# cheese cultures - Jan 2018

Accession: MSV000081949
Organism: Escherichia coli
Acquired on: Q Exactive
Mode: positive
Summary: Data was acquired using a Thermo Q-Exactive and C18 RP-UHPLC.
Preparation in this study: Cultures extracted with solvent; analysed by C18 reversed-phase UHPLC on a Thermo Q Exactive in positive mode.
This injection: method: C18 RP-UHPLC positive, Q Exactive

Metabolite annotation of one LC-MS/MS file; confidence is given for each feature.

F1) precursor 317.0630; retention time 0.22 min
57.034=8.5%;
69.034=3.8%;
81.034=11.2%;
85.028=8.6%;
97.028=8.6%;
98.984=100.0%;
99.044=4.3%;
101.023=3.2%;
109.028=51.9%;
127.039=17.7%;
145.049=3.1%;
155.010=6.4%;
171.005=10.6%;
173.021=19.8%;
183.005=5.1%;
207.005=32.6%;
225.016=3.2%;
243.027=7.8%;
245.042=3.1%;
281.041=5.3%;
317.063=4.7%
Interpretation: Ion formula C9H18O10P+; adduct and structure open. Confidence 1.00.
Peaks: 57.034: C3H5O+; 81.034: C5H5O+; 85.028: C4H5O2+; 97.028: C5H5O2+; 98.984: H4O4P+; 99.044: C5H7O2+; 109.028: C6H5O2+; 127.039: C6H7O3+ (loss of C3H11O7P); 155.010: C3H8O5P+ (loss of C6H10O5); 171.005: C3H8O6P+ (loss of C6H10O4); 173.021: C3H10O6P+ (loss of C6H8O4); 183.005: C4H8O6P+ (loss of C5H10O4); 207.005: C6H8O6P+ (loss of C3H10O4); 243.027: C6H12O8P+ (loss of C3H6O2); 281.041: C9H14O8P+ (loss of 2 H2O); 317.063: C9H18O10P+ (precursor)

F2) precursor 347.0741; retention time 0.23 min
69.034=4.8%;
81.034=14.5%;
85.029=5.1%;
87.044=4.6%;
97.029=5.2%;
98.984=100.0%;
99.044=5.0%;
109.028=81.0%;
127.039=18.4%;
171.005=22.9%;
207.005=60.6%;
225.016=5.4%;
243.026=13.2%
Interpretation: Ion C10H20O11P+, likely [M+H]+ of C10H19O11P; structure open. Likely class: Organooxygen compounds. Confidence 0.91.
Peaks: 69.034: C4H5O+; 81.034: C5H5O+; 85.029: C4H5O2+; 87.044: C4H7O2+; 97.029: C5H5O2+; 98.984: H4O4P+; 99.044: C5H7O2+; 109.028: C6H5O2+; 127.039: C6H7O3+; 171.005: C3H8O6P+ (loss of C7H12O5); 225.016: C6H10O7P+ (loss of C4H10O4); 243.026: C6H12O8P+ (loss of C4H8O3)

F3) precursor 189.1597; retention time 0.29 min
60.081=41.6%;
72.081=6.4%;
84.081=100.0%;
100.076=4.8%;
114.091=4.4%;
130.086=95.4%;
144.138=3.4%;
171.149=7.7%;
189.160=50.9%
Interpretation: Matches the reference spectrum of Nepsilon,nepsilon,nepsilon-trimethyllysine. Formula C9H20N2O2, ion [M+H]+, structure C[N+](C)(C)CCCCC(N)C(=O)[O-].
Peaks: 60.081: C3H10N+ protonated trimethylamine; 84.081: C5H10N+ (loss of C4H11NO2); 130.086: C6H12NO2+ (loss of C3H9N); 144.138: C8H18NO+ (loss of CH3NO); 189.160: C9H21N2O2+ (precursor)

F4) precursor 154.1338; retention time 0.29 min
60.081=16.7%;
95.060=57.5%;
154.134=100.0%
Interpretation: Ion formula C8H16N3+; adduct and structure open. Possibly formed in the source. Confidence 1.00.
Peaks: 60.081: C3H10N+ (loss of C5H6N2); 95.060: C5H7N2+ (loss of C3H9N); 154.134: C8H16N3+ (precursor)

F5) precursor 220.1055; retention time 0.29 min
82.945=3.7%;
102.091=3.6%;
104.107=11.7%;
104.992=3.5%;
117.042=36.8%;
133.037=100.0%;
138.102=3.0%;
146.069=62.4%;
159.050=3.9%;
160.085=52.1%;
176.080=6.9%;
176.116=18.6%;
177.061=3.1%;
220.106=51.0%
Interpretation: Ion C9H15N3NaO2+, likely [M+Na]+ of C9H15N3O2; structure open. Likely class: Carboxylic acids and derivatives. Confidence 0.98.
Chance of each structure for C9H15N3O2 [M+Na]+: Hercynine, C[N+](C)(C)C(Cc1cnc[nH]1)C(=O)[O-], p=0.35; 2-[ethyl(methyl)amino]-3-(1H-imidazol-5-yl)propanoic acid, CCN(C)C(Cc1cnc[nH]1)C(=O)O, p=0.10; not listed, p=0.55
Peaks: 104.107: C5H14NO+ (loss of C4HN2NaO); 117.042: C5H6N2Na+ (loss of C4H9NO2); 133.037: C5H6N2NaO+ (loss of C4H9NO); 146.069: C6H9N3Na+ (loss of C3H6O2); 160.085: C7H11N3Na+ (loss of C2H4O2); 176.080: C7H11N3NaO+ (loss of C2H4O); 176.116: C8H15N3Na+ (loss of CO2); 220.106: C9H15N3NaO2+ (precursor)

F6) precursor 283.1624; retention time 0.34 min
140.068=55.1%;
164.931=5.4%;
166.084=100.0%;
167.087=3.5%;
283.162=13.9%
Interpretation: Ion formula C12H24N2NaO4+; adduct and structure open. Another ion of the same compound would help confirm this. Confidence 0.92.
Peaks: 140.068: C5H11NNaO2+ (loss of C7H13NO2); 166.084: C7H13NNaO2+ (loss of C5H11NO2); 283.162: C12H24N2NaO4+ (precursor)

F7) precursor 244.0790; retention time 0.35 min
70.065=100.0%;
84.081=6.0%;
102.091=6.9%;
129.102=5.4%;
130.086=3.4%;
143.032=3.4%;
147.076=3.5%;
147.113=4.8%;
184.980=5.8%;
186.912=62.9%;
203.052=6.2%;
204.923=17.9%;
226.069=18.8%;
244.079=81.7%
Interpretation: Ion C8H15NNaO6+, likely [M+Na]+ of C8H15NO6; structure open. Confidence 0.97.
Chance of each structure for C8H15NO6 [M+Na]+: N-acetylglucosamine, CC(=O)NC1C(O)OC(CO)C(O)C1O, p=0.08; N-Acetyl-D-Mannosamine, CC(=O)NC(C=O)C(O)C(O)C(O)CO, p=0.07; not listed, p=0.85
Peaks: 70.065: C4H8N+ (loss of C4H7NaO6); 84.081: C5H10N+ (loss of C3H5NaO6); 102.091: C5H12NO+ (loss of C3H3NaO5); 203.052: C6H12NaO6+ (loss of C2H3N); 226.069: C8H13NNaO5+ (loss of H2O); 244.079: C8H15NNaO6+ (precursor)

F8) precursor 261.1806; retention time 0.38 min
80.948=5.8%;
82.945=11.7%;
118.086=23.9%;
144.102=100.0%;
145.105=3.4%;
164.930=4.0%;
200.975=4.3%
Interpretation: Ion formula C12H25N2O4+; adduct and structure open. Confidence 0.95.
Peaks: 118.086: C5H12NO2+ (loss of C7H13NO2); 144.102: C7H14NO2+ (loss of C5H11NO2)

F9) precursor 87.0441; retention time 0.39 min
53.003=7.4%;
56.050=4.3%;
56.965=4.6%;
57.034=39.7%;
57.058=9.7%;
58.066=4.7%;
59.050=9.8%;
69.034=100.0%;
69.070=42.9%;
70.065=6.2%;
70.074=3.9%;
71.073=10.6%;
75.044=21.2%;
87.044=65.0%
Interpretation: Ion C4H7O2+, likely [M+H]+ of C4H6O2; structure open. Confidence 0.94.
Chance of each structure for C4H6O2 [M+H]+: 1,4-Butynediol, OCC#CCO, p=0.05; O=C1CCOC1, p=0.03; CC(=O)C(C)=O, p=0.03; not listed, p=0.89
Peaks: 53.003: C3HO+ (loss of CH6O); 57.034: C3H5O+ (loss of CH2O); 59.050: C3H7O+ (loss of CO); 69.034: C4H5O+ (loss of H2O); 87.044: C4H7O2+ (precursor)

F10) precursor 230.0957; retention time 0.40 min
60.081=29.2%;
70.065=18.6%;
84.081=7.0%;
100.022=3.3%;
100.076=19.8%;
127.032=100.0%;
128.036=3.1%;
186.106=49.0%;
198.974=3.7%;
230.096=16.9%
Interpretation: Tentative: Ergothioneine (C9H15N3O2S, [M+H]+), C[N+](C)(C)C(Cc1c[nH]c(=S)[nH]1)C(=O)[O-], or a close isomer.
Peaks: 60.081: C3H10N+ (loss of C6H6N2O2S); 100.022: C4H6NS+ (loss of C5H10N2O2); 127.032: C5H7N2S+ (loss of C4H9NO2); 186.106: C8H16N3S+ (loss of CO2); 230.096: C9H16N3O2S+ (precursor)

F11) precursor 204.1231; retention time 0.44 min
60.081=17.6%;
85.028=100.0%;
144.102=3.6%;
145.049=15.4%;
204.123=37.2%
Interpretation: Ion formula C9H18NO4+; adduct and structure open. Confidence 1.00.
Peaks: 60.081: C3H10N+ (loss of C6H8O4); 85.028: C4H5O2+ (loss of C5H13NO2); 145.049: C6H9O4+ (loss of C3H9N); 204.123: C9H18NO4+ (precursor)

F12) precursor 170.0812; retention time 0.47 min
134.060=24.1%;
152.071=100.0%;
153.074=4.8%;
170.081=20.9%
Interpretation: C8H11NO3, seen as [M+H]+; assigned to pyridoxine, Cc1ncc(CO)c(CO)c1O. Confidence 0.90.
Chance of each structure for C8H11NO3 [M+H]+: pyridoxine, Cc1ncc(CO)c(CO)c1O, p=0.90; not listed, p=0.10
Peaks: 134.060: C8H8NO+ (loss of 2 H2O); 152.071: C8H10NO2+ (loss of H2O); 170.081: C8H12NO3+ (precursor)
